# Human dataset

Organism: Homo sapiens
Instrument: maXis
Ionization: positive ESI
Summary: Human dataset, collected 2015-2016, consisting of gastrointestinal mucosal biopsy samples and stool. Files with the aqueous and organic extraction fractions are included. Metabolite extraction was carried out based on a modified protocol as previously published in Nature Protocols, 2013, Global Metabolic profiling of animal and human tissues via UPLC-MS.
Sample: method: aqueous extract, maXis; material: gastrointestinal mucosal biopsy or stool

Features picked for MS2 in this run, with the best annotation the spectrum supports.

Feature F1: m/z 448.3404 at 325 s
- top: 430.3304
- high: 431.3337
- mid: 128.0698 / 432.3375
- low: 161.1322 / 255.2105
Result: Ion formula C27H46NO4+; adduct and structure open. Class: Steroids and steroid derivatives. (p = 1.00).
Peaks: 128.0698 C6H10NO2+; 430.3304 C27H44NO3+ loss of H2O

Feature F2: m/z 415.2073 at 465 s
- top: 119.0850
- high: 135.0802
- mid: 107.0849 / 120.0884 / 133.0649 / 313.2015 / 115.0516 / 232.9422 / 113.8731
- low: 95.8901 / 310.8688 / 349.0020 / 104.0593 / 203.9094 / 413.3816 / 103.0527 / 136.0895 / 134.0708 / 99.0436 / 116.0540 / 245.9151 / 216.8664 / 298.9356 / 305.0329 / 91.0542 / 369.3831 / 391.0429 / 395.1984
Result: C22H32O6, [M+Na]+: C12(C)CCCC(C)(C)C1C(O)C=C(C=O)C2CCC(=CC(=O)O)COC(C)=O or an isomer (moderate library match). The spectrum does not separate it from CC(=O)OC1(C)C(OC(=O)C2(C)OC2C)CCC2(C)CC(=O)C(=C(C)C)CC21. (Lipids and lipid-like molecules / Prenol lipids).
Peaks: 91.0542 C7H7+; 107.0849 C8H11+; 119.0850 C9H11+; 133.0649 C9H9O+; 135.0802 C9H11O+

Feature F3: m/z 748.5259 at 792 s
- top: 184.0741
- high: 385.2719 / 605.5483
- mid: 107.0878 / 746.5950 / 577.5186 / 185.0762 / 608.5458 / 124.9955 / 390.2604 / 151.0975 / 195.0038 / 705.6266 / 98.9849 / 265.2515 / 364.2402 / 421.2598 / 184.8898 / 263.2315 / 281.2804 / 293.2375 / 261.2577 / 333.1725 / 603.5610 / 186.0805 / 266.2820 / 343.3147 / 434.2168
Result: Best ion formula, uncertain: C43H75NO7P+. Class: Glycerophospholipids. (p = 0.74).
Peaks: 98.9849 H4O4P+; 195.0038 C5H8O6P+; 261.2577 C19H33+; 265.2515 C18H33O+; 266.2820 C18H36N+; 577.5186 C37H69O4+ loss of C6H6NO3P; 605.5483 C39H73O4+ loss of C4H2NO3P

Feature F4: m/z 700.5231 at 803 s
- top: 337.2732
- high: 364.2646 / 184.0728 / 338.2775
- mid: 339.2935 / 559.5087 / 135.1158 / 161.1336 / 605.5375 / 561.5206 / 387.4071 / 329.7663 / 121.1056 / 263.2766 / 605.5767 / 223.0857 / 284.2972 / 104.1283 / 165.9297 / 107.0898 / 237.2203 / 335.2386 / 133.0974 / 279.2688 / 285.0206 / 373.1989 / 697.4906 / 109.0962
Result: Ion formula C39H75NO7P+; adduct and structure open. Class: Glycerophospholipids. (p = 0.93).
Peaks: 135.1158 C10H15+; 184.0728 C5H15NO4P+; 237.2203 C16H29O+; 279.2688 C19H35O+; 335.2386 C24H31O+; 337.2732 C21H37O3+; 364.2646 C25H34NO+; 559.5087 C37H67O3+ loss of C2H8NO4P; 561.5206 C37H69O3+ loss of C2H6NO4P
